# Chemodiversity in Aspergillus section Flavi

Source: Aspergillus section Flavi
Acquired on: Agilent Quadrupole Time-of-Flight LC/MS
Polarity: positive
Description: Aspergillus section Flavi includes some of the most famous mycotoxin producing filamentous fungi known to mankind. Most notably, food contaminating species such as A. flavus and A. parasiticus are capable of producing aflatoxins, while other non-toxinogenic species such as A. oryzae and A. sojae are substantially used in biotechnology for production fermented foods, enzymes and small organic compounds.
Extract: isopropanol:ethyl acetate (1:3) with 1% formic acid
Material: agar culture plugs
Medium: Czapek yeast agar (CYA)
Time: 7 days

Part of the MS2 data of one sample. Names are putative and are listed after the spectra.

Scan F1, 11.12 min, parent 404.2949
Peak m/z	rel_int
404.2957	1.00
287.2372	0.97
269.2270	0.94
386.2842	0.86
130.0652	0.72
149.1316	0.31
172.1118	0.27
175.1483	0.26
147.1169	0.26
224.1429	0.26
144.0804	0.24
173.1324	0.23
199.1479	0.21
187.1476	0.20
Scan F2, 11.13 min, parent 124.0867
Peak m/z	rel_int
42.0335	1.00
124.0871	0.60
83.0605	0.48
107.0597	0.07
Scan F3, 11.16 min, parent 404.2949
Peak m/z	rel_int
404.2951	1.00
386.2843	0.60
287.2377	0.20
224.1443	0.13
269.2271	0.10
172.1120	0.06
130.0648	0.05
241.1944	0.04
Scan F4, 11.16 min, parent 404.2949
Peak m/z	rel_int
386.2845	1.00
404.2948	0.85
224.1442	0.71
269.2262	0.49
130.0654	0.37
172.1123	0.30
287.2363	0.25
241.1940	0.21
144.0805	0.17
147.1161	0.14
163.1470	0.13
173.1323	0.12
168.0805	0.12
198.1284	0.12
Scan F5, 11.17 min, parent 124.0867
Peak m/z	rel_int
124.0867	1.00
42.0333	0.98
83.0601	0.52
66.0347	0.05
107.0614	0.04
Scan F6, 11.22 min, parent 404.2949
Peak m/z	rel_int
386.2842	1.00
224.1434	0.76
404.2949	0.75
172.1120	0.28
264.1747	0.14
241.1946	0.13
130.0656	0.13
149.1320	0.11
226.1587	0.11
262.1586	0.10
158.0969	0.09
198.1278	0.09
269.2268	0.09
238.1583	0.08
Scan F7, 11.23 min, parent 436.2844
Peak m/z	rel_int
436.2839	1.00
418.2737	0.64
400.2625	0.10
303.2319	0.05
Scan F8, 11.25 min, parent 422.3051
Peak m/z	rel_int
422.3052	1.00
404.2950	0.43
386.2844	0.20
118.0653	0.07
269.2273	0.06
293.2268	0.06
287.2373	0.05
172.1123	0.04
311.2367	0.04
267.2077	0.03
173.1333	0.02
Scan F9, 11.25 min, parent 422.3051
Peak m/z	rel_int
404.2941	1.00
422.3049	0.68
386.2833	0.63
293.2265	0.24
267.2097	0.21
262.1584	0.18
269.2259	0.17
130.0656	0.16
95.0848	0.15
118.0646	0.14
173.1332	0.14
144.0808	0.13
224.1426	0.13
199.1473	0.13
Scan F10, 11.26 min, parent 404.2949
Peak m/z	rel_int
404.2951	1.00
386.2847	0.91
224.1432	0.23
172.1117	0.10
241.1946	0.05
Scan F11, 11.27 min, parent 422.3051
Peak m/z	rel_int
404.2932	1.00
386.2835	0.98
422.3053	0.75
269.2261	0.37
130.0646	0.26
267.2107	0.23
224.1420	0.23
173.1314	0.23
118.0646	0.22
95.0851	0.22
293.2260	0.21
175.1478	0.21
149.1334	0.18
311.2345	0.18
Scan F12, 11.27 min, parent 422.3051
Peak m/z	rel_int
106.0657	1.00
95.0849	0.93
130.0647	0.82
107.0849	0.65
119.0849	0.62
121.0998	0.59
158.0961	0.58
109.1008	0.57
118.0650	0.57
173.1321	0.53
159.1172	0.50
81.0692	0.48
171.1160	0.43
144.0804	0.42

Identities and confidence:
F1 (404.2949): C28H38NO+; most likely C28H37NO as [M+H]+. No structure assigned. Confidence 0.91.
Ranked candidates for C28H37NO [M+H]+: 0.27 CC1=CCC(O)C23CC=C(C(C)C)C(c4c[nH]c5ccccc45)C2C(C)CCC13C; 0.73 not listed
Fragment ions: 130.0652 = C9H8N+; 144.0804 = C10H10N+; 147.1169 = C11H15+; 149.1316 = C11H17+; 172.1118 = C12H14N+; 173.1324 = C13H17+; 175.1483 = C13H19+; 187.1476 = C14H19+; 199.1479 = C15H19+; 224.1429 = C16H18N+; 269.2270 = C20H29+; 287.2372 = C20H31O+; 386.2842 = C28H36N+ (H2O lost); 404.2957 = C28H38NO+ (precursor)
F2 (124.0867): Composition C6H10N3+; not identified further. Confidence 1.00.
Fragment ions: 42.0335 = C2H4N+ (C4H6N2 lost); 83.0605 = C4H7N2+ (C2H3N lost); 107.0597 = C6H7N2+ (NH3 lost); 124.0871 = C6H10N3+ (precursor)
F3 (404.2949): C28H38NO+; most likely C28H37NO as [M+H]+. No structure assigned. Class: Prenol lipids. Confidence 0.91.
Ranked candidates for C28H37NO [M+H]+: 0.07 CC(C)C1=C(c2c[nH]c3ccccc23)C2C(C)CCC3(C)C(C)CCC(O)C23C=C1 (in silico); 0.05 Dihydrotubingensin B, CC(C)C12CCC3(C)C(C)CCC(O)C3(CC1)C1=C2Cc2[nH]c3ccccc3c2C1; 0.88 not listed
Fragment ions: 130.0648 = C9H8N+; 172.1120 = C12H14N+; 241.1944 = C18H25+; 386.2843 = C28H36N+ (H2O lost); 404.2951 = C28H38NO+ (precursor)
F4 (404.2949): C28H38NO+; most likely C28H37NO as [M+H]+. No structure assigned. Class: Prenol lipids.
Ranked candidates for C28H37NO [M+H]+: 0.07 CC(C)C1=C(c2c[nH]c3ccccc23)C2C(C)CCC3(C)C(C)CCC(O)C23C=C1 (in silico); 0.05 Dihydrotubingensin B, CC(C)C12CCC3(C)C(C)CCC(O)C3(CC1)C1=C2Cc2[nH]c3ccccc3c2C1; 0.88 not listed
Fragment ions: 130.0654 = C9H8N+; 144.0805 = C10H10N+; 147.1161 = C11H15+; 163.1470 = C12H19+; 168.0805 = C12H10N+; 172.1123 = C12H14N+; 173.1323 = C13H17+; 241.1940 = C18H25+; 269.2262 = C20H29+; 287.2363 = C20H31O+; 386.2845 = C28H36N+ (H2O lost); 404.2948 = C28H38NO+ (precursor)
F5 (124.0867): Composition C6H10N3+; not identified further.
Fragment ions: 42.0333 = C2H4N+ (C4H6N2 lost); 66.0347 = C4H4N+ (C2H6N2 lost); 83.0601 = C4H7N2+ (C2H3N lost); 124.0867 = C6H10N3+ (precursor)
F6 (404.2949): Composition C28H38NO+; not identified further. Class: Prenol lipids. Confidence 0.99.
Fragment ions: 130.0656 = C9H8N+; 149.1320 = C11H17+; 158.0969 = C11H12N+; 172.1120 = C12H14N+; 198.1278 = C14H16N+; 224.1434 = C16H18N+; 226.1587 = C16H20N+; 238.1583 = C17H20N+; 241.1946 = C18H25+; 262.1586 = C19H20N+; 264.1747 = C19H22N+; 269.2268 = C20H29+; 386.2842 = C28H36N+ (H2O lost); 404.2949 = C28H38NO+ (precursor)
F7 (436.2844): C28H38NO3+; most likely C28H37NO3 as [M+H]+. No structure assigned. Confidence 0.72.
Fragment ions: 303.2319 = C20H31O2+; 400.2625 = C28H34NO+ (2 H2O lost); 418.2737 = C28H36NO2+ (H2O lost); 436.2839 = C28H38NO3+ (precursor)
F8 (422.3051): C28H40NO2+; most likely C28H39NO2 as [M+H]+. No structure assigned. Confidence 0.88.
Fragment ions: 118.0653 = C8H8N+; 172.1123 = C12H14N+; 287.2373 = C20H31O+; 293.2268 = C22H29+; 311.2367 = C22H31O+; 386.2844 = C28H36N+ (2 H2O lost); 404.2950 = C28H38NO+ (H2O lost); 422.3052 = C28H40NO2+ (precursor)
F9 (422.3051): Composition C28H40NO2+; not identified further.
Fragment ions: 95.0848 = C7H11+; 118.0646 = C8H8N+; 130.0656 = C9H8N+; 144.0808 = C10H10N+; 199.1473 = C15H19+; 224.1426 = C16H18N+; 262.1584 = C19H20N+; 267.2097 = C20H27+; 269.2259 = C20H29+; 293.2265 = C22H29+; 386.2833 = C28H36N+ (2 H2O lost); 404.2941 = C28H38NO+ (H2O lost); 422.3049 = C28H40NO2+ (precursor)
F10 (404.2949): Composition C28H38NO+; not identified further. Class: Prenol lipids.
Fragment ions: 172.1117 = C12H14N+; 224.1432 = C16H18N+; 241.1946 = C18H25+; 386.2847 = C28H36N+ (H2O lost); 404.2951 = C28H38NO+ (precursor)
F11 (422.3051): Composition C28H40NO2+; not identified further. Confidence 1.00.
Fragment ions: 95.0851 = C7H11+; 118.0646 = C8H8N+; 130.0646 = C9H8N+; 173.1314 = C13H17+; 175.1478 = C13H19+; 224.1420 = C16H18N+; 267.2107 = C20H27+; 269.2261 = C20H29+; 293.2260 = C22H29+; 386.2835 = C28H36N+ (2 H2O lost); 404.2932 = C28H38NO+ (H2O lost); 422.3053 = C28H40NO2+ (precursor)
F12 (422.3051): Composition C28H40NO2+; not identified further. Another ion of the same compound would help confirm this. Confidence 0.94.
Fragment ions: 81.0692 = C6H9+; 95.0849 = C7H11+; 106.0657 = C7H8N+; 107.0849 = C8H11+; 109.1008 = C8H13+; 118.0650 = C8H8N+; 119.0849 = C9H11+; 130.0647 = C9H8N+; 144.0804 = C10H10N+; 158.0961 = C11H12N+; 159.1172 = C12H15+; 171.1160 = C13H15+; 173.1321 = C13H17+
